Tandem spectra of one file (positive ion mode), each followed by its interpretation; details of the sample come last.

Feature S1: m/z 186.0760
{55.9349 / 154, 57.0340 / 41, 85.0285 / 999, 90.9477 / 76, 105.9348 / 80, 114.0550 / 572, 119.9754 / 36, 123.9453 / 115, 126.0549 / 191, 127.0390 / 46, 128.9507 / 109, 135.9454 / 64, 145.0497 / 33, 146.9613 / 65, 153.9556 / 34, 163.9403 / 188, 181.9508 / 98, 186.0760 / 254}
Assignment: Composition C8H12NO4+; not identified further. tR 4 s.
Peaks:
  57.0340 C3H5O+
  85.0285 C4H5O2+
  114.0550 C5H8NO2+ (C3H4O2 lost)
  126.0549 C6H8NO2+ (C2H4O2 lost)
  127.0390 C6H7O3+ (C2H5NO lost)
  186.0760 precursor

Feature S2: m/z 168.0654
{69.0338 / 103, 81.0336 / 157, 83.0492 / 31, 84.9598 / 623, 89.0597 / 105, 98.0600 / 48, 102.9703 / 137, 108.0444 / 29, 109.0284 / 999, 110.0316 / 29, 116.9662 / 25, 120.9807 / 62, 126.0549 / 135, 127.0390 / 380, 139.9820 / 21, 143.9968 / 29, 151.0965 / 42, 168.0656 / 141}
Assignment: Composition C8H10NO3+; not identified further. tR 7 s.
Peaks:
  69.0338 C4H5O+ (C4H5NO2 lost)
  81.0336 C5H5O+ (C3H5NO2 lost)
  98.0600 C5H8NO+ (C3H2O2 lost)
  109.0284 C6H5O2+ (C2H5NO lost)
  126.0549 C6H8NO2+ (C2H2O lost)
  127.0390 C6H7O3+ (C2H3N lost)
  168.0656 precursor

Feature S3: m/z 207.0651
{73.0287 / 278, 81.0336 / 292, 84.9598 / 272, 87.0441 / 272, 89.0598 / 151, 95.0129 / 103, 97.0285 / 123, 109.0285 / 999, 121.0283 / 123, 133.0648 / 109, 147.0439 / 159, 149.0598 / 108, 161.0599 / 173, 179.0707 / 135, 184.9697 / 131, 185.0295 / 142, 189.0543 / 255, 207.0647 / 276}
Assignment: Composition C11H11O4+; not identified further. tR 12 s.
Peaks:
  73.0287 C3H5O2+
  81.0336 C5H5O+
  87.0441 C4H7O2+
  95.0129 C5H3O2+
  97.0285 C5H5O2+
  109.0285 C6H5O2+ (C5H6O2 lost)
  121.0283 C7H5O2+ (C4H6O2 lost)
  133.0648 C9H9O+ (C2H2O3 lost)
  147.0439 C9H7O2+ (C2H4O2 lost)
  149.0598 C9H9O2+ (C2H2O2 lost)
  161.0599 C10H9O2+ (CH2O2 lost)
  179.0707 C10H11O3+ (CO lost)
  189.0543 C11H9O3+ (H2O lost)
  207.0647 precursor

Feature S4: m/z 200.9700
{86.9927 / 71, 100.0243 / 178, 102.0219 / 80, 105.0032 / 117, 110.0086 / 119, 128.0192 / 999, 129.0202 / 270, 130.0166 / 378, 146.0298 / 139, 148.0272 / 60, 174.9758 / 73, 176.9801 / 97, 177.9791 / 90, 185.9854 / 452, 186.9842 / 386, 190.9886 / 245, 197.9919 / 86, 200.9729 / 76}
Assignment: No confident match or formula. tR 13 s.

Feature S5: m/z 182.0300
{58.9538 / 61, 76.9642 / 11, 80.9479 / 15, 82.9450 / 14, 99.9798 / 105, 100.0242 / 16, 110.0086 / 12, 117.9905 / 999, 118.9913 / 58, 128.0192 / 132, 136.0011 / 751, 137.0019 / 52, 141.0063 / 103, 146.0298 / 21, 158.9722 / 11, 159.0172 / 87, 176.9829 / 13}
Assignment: No confident match or formula. tR 17 s.

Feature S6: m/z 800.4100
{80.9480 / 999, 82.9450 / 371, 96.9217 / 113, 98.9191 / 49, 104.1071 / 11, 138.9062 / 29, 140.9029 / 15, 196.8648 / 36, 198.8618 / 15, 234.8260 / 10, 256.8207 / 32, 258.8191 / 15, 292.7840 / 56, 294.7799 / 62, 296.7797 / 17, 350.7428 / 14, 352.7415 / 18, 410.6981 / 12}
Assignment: Unassigned. tR 19 s.

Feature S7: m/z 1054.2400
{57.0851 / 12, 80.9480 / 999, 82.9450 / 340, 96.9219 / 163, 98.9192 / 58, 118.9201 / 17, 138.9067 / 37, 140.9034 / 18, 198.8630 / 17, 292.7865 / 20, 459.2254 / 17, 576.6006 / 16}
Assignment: Unknown. tR 19 s.

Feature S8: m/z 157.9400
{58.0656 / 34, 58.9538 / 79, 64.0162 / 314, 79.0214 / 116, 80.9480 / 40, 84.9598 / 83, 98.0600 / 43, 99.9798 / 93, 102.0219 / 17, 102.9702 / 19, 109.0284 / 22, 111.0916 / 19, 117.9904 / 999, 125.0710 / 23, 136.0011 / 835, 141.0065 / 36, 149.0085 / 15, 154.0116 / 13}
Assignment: Not annotated. tR 19 s.

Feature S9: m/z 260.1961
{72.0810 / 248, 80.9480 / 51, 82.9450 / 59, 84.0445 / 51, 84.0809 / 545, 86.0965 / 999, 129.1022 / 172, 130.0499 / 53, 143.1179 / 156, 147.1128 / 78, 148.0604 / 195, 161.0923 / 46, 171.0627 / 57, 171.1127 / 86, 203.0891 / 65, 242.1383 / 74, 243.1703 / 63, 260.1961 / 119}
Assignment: Likely formula C12H25N3O3 ([M+H]+, ion C12H26N3O3+). tR 25 s.
Peaks:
  72.0810 C4H10N+
  84.0445 C4H6NO+
  84.0809 C5H10N+
  86.0965 C5H12N+
  129.1022 C6H13N2O+
  130.0499 C5H8NO3+
  143.1179 C7H15N2O+
  147.1128 C6H15N2O2+
  161.0923 C6H13N2O3+ (C6H13N lost)
  171.1127 C8H15N2O2+ (C4H11NO lost)
  243.1703 C12H23N2O3+ (NH3 lost)
  260.1961 precursor
Structure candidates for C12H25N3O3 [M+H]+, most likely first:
  isoleucyl-lysine, CCC(C)C(N)C(=O)NC(CCCCN)C(=O)O (0.17)
  leucyllysine, CC(C)CC(N)C(=O)NC(CCCCN)C(=O)O (0.10)
  H-Lys-Leu-OH, CC(C)CC(NC(=O)C(N)CCCCN)C(=O)O (0.04)
  Lysyl-Isoleucine, CCC(C)C(NC(=O)C(N)CCCCN)C(=O)O (0.04)
  something else (0.65)

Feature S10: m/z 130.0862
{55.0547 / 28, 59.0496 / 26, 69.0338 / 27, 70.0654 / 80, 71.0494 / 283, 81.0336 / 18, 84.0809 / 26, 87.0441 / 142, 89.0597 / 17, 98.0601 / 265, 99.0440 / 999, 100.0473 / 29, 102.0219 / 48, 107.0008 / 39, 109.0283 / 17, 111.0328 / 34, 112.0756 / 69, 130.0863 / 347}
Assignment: Likely formula C6H11NO2 ([M+H]+, ion C6H12NO2+). tR 27 s.
Peaks:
  70.0654 C4H8N+ (C2H4O2 lost)
  71.0494 C4H7O+ (C2H5NO lost)
  87.0441 C4H7O2+ (C2H5N lost)
  98.0601 C5H8NO+ (CH4O lost)
  99.0440 C5H7O2+ (CH5N lost)
  112.0756 C6H10NO+ (H2O lost)
  130.0863 precursor

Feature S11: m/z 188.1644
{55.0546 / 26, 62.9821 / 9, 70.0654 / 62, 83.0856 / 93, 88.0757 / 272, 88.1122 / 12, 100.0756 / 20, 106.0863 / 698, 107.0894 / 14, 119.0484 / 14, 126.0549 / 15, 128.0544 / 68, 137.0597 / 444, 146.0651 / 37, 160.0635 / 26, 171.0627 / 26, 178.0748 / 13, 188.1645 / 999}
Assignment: Likely formula C10H21NO2 ([M+H]+, ion C10H22NO2+). Class: Organonitrogen compounds. tR 30 s.
Peaks:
  70.0654 C4H8N+
  83.0856 C6H11+
  88.0757 C4H10NO+
  106.0863 C4H12NO2+ (C6H10 lost)
  188.1645 precursor
Structure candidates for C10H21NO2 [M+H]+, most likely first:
  Cyclohexyldiethanolamine, OCCN(CCO)C1CCCCC1 (0.37)
  something else (0.63)

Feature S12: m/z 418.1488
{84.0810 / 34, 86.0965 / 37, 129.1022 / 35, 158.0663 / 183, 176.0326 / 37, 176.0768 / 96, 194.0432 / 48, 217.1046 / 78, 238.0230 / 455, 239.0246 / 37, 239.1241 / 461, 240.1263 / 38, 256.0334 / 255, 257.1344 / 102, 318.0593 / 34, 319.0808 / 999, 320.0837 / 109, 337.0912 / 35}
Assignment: Unknown. tR 31 s.

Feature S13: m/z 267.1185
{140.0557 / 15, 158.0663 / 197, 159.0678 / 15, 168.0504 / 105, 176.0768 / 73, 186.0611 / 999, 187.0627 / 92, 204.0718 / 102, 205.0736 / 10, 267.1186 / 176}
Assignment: No confident match or formula. tR 32 s.

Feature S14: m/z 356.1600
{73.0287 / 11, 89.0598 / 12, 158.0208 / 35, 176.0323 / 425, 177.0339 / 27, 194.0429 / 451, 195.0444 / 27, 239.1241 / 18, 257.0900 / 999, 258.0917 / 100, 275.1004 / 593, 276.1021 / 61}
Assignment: No confident match or formula. tR 32 s.

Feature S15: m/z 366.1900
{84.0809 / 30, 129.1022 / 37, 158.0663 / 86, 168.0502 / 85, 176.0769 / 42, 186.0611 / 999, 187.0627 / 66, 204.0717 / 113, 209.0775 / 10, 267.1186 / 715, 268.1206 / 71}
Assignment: Not annotated. tR 32 s.

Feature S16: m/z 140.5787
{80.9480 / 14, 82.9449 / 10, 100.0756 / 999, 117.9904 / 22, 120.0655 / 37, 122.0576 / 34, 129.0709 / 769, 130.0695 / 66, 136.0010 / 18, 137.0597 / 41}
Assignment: Not annotated. tR 33 s.

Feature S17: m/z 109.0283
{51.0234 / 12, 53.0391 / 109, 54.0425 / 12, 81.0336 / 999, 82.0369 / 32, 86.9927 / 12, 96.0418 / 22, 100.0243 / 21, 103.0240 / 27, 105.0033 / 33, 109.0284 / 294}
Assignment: Composition C6H5O2+; not identified further. tR 34 s.
Peaks:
  53.0391 C4H5+ (C2O2 lost)
  81.0336 C5H5O+ (CO lost)
  109.0284 precursor
Structure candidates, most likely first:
  1,4-benzoquinone, O=C1C=CC(=O)C=C1 as [M+H]+ (0.27)
  5-Hydroxymethyl-2-furancarboxaldehyde, O=Cc1ccc(CO)o1 as [M+H-H2O]+ (0.10)
  1,2-Benzoquinone, O=C1C=CC=CC1=O as [M+H]+ (0.06)
  something else (0.57)

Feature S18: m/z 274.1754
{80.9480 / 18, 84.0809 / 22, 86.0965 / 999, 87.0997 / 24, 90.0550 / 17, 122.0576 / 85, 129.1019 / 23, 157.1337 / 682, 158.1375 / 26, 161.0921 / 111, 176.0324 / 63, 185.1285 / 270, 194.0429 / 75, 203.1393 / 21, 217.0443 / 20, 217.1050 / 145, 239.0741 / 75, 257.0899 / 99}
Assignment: Likely formula C12H23N3O4 ([M+H]+, ion C12H24N3O4+). tR 35 s.
Peaks:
  86.0965 C5H12N+
  157.1337 C8H17N2O+
  161.0921 C6H13N2O3+
  185.1285 C9H17N2O2+ (C3H7NO2 lost)
Structure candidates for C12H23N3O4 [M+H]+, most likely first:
  Ile-Ala-Ala, CCC(C)C(N)C(=O)NC(C)C(=O)NC(C)C(=O)O (0.15)
  Leu-Ala-Ala, CC(C)CC(N)C(=O)NC(C)C(=O)NC(C)C(=O)O (0.11)
  something else (0.74)

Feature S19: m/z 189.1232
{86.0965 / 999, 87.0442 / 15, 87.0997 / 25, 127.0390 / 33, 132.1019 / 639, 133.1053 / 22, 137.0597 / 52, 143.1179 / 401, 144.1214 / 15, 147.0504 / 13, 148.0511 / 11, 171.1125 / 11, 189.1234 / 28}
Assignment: Likely formula C8H16N2O3 ([M+H]+, ion C8H17N2O3+). tR 38 s.
Peaks:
  86.0965 C5H12N+
  132.1019 C6H14NO2+ (C2H3NO lost)
  143.1179 C7H15N2O+ (CH2O2 lost)
  189.1234 precursor
Structure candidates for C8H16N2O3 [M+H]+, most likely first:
  Gly-Ile, CCC(C)C(NC(=O)CN)C(=O)O (0.15)
  Gly-Leu, CC(C)CC(NC(=O)CN)C(=O)O (0.12)
  something else (0.73)

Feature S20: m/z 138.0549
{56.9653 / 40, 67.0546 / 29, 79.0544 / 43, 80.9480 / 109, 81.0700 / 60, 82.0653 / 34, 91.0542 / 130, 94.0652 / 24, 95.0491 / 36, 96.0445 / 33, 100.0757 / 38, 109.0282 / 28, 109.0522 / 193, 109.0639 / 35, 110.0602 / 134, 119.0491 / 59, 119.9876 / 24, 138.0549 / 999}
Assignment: Composition C7H8NO2+; not identified further. tR 41 s.
Peaks:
  67.0546 C5H7+ (C2HNO2 lost)
  79.0544 C6H7+ (CHNO2 lost)
  82.0653 C5H8N+ (C2O2 lost)
  94.0652 C6H8N+ (CO2 lost)
  95.0491 C6H7O+ (HNCO lost)
  96.0445 C5H6NO+ (C2H2O lost)
  109.0282 C6H5O2+ (CH3N lost)
  109.0522 C6H7NO+•
  110.0602 C6H8NO+ (CO lost)
  138.0549 precursor

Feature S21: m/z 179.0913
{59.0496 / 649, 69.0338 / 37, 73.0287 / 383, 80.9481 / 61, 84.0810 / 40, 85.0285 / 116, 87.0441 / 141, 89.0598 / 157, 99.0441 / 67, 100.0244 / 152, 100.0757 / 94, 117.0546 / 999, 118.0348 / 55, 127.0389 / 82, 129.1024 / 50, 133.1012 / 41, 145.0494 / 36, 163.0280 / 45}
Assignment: Likely formula C7H14O5 ([M+H]+, ion C7H15O5+). tR 43 s.
Peaks:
  59.0496 C3H7O+
  73.0287 C3H5O2+
  85.0285 C4H5O2+ (C3H10O3 lost)
  87.0441 C4H7O2+ (C3H8O3 lost)
  89.0598 C4H9O2+ (C3H6O3 lost)
  99.0441 C5H7O2+ (C2H8O3 lost)
  117.0546 C5H9O3+ (C2H6O2 lost)
  127.0389 C6H7O3+ (CH8O2 lost)
Structure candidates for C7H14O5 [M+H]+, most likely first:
  2-(2-hydroxyethoxy)ethyl 2-methoxyacetate, COCC(=O)OCCOCCO (0.07)
  methyl 2-[2-(2-hydroxyethoxy)ethoxy]acetate, COC(=O)COCCOCCO (0.06)
  something else (0.87)

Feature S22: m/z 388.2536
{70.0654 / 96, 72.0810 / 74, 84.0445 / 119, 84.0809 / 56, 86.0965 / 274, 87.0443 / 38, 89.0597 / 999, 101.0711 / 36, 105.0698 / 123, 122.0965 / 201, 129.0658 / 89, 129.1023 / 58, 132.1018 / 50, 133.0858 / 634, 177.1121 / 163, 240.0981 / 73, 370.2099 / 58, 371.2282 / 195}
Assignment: Composition C16H38NO9+; not identified further. tR 45 s.
Peaks:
  89.0597 C4H9O2+
  105.0698 C8H9+
  177.1121 C8H17O4+
  371.2282 C16H35O9+ (NH3 lost)

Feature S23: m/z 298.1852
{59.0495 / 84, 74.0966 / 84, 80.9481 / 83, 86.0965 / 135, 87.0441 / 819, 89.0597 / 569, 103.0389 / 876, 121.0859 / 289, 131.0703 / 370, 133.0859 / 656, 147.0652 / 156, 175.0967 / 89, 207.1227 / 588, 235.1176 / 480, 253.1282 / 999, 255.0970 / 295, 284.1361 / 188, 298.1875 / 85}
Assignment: Likely formula C12H24O7 ([M+NH4]+, ion C12H28NO7+). tR 46 s.
Peaks:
  59.0495 C3H7O+
  87.0441 C4H7O2+
  89.0597 C4H9O2+
  103.0389 C4H7O3+
  121.0859 C5H13O3+
  131.0703 C6H11O3+
  147.0652 C6H11O4+
  207.1227 C9H19O5+ (C3H9NO2 lost)
  235.1176 C10H19O6+ (C2H9NO lost)
  253.1282 C10H21O7+ (C2H7N lost)
  298.1875 precursor
Structure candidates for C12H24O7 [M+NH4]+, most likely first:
  CCOC(=O)COCCOCCOCCOCCO (0.48)
  something else (0.52)

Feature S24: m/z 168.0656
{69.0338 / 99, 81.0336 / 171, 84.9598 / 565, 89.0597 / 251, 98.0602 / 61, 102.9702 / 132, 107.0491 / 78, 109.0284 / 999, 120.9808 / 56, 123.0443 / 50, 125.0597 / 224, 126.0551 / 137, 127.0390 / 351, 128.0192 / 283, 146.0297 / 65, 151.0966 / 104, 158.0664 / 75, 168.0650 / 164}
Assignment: Composition C8H10NO3+; not identified further. tR 51 s.
Peaks:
  69.0338 C4H5O+ (C4H5NO2 lost)
  81.0336 C5H5O+ (C3H5NO2 lost)
  98.0602 C5H8NO+ (C3H2O2 lost)
  107.0491 C7H7O+ (CH3NO2 lost)
  109.0284 C6H5O2+ (C2H5NO lost)
  123.0443 C7H7O2+ (CH3NO lost)
  125.0597 C7H9O2+ (HNCO lost)
  126.0551 C6H8NO2+ (C2H2O lost)
  127.0390 C6H7O3+ (C2H3N lost)
  168.0650 precursor

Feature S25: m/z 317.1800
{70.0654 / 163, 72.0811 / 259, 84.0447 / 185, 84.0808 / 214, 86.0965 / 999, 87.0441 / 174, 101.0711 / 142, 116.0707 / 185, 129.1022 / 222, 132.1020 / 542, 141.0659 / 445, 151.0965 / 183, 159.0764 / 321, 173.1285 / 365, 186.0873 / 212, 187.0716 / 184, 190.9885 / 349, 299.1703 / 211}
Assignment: Likely formula C13H24N4O5 ([M+H]+, ion C13H25N4O5+). tR 51 s.
Peaks:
  70.0654 C4H8N+
  72.0811 C4H10N+
  84.0447 C4H6NO+
  84.0808 C5H10N+
  86.0965 C5H12N+
  87.0441 C4H7O2+
  101.0711 C4H9N2O+
  116.0707 C5H10NO2+
  129.1022 C6H13N2O+
  132.1020 C6H14NO2+
  141.0659 C6H9N2O2+
  151.0965 C6H15O4+
  159.0764 C6H11N2O3+
  173.1285 C8H17N2O2+
  186.0873 C7H12N3O3+
  187.0716 C7H11N2O4+
  299.1703 C13H23N4O4+ (H2O lost)
Structure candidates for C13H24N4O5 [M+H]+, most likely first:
  Gln-Gly-Leu, CC(C)CC(NC(=O)CNC(=O)C(N)CCC(N)=O)C(=O)O (0.05)
  Gln-Gly-Ile, CCC(C)C(NC(=O)CNC(=O)C(N)CCC(N)=O)C(=O)O (0.05)
  something else (0.90)

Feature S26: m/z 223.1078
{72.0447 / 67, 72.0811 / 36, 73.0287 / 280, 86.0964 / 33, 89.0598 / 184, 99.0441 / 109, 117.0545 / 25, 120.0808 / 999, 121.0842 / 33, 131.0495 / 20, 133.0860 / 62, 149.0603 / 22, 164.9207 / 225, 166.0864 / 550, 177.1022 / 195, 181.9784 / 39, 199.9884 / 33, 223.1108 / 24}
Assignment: C11H14N2O3, [M+H]+: Glycyl-L-phenylalanine or an isomer (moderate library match). NCC(=O)NC(Cc1ccccc1)C(=O)O. tR 52 s.
Peaks:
  120.0808 C8H10N+
  131.0495 C9H7O+ (C2H8N2O2 lost)
  149.0603 C9H9O2+ (C2H6N2O lost)
  166.0864 C9H12NO2+ (C2H3NO lost)
  177.1022 C10H13N2O+ (CH2O2 lost)

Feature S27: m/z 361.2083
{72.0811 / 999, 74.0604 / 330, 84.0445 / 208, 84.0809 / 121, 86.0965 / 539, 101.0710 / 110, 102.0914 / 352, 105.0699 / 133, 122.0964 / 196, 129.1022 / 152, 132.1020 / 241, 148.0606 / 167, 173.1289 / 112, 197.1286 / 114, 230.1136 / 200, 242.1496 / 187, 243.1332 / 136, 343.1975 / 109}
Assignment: Likely formula C15H28N4O6 ([M+H]+, ion C15H29N4O6+). tR 53 s.
Peaks:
  72.0811 C4H10N+
  74.0604 C3H8NO+
  84.0445 C4H6NO+
  84.0809 C5H10N+
  86.0965 C5H12N+
  101.0710 C4H9N2O+
  102.0914 C5H12NO+
  105.0699 C8H9+
  122.0964 C8H12N+
  129.1022 C6H13N2O+
  132.1020 C6H14NO2+
  148.0606 C5H10NO4+
  173.1289 C8H17N2O2+
  197.1286 C10H17N2O2+
  230.1136 C9H16N3O4+
  242.1496 C11H20N3O3+
  243.1332 C11H19N2O4+
  343.1975 C15H27N4O5+ (H2O lost)

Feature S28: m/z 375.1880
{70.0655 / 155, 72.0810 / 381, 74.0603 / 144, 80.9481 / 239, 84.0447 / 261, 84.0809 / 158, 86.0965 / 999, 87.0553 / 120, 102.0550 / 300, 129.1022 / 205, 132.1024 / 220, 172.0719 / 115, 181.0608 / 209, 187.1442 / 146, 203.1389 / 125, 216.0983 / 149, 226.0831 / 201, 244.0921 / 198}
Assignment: Likely formula C15H26N4O7 ([M+H]+, ion C15H27N4O7+). tR 54 s.
Peaks:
  70.0655 C4H8N+
  72.0810 C4H10N+
  74.0603 C3H8NO+
  84.0447 C4H6NO+
  84.0809 C5H10N+
  86.0965 C5H12N+
  87.0553 C3H7N2O+
  102.0550 C4H8NO2+
  129.1022 C6H13N2O+
  132.1024 C6H14NO2+
  172.0719 C6H10N3O3+
  181.0608 C8H9N2O3+
  187.1442 C9H19N2O2+
  203.1389 C9H19N2O3+
  216.0983 C8H14N3O4+
  226.0831 C9H12N3O4+
  244.0921 C9H14N3O5+

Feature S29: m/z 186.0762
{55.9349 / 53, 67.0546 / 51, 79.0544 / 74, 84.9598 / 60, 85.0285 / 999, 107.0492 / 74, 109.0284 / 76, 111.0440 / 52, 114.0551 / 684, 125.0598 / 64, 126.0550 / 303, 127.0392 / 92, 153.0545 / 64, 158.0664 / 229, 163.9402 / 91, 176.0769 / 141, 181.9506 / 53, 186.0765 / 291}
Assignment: Composition C8H12NO4+; not identified further. tR 55 s.
Peaks:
  67.0546 C5H7+
  79.0544 C6H7+
  85.0285 C4H5O2+
  107.0492 C7H7O+ (CH5NO3 lost)
  109.0284 C6H5O2+ (C2H7NO2 lost)
  111.0440 C6H7O2+ (C2H5NO2 lost)
  114.0551 C5H8NO2+ (C3H4O2 lost)
  125.0598 C7H9O2+ (CH3NO2 lost)
  126.0550 C6H8NO2+ (C2H4O2 lost)
  127.0392 C6H7O3+ (C2H5NO lost)
  186.0765 precursor

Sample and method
Source given for the study: environmental samples
MS platform: Q Exactive
Preparation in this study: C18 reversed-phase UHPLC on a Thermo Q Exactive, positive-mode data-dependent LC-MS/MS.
Study design: Untargeted LC-MS/MS metabolomics of environmental samples from the Earth Microbiome Project 500 (EMP500) sample set. The runs are samples spread over plates, plus blanks, washes and standard mixes.
Method: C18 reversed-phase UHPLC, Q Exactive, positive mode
Title: EMP 500 Metabolomics
Accession: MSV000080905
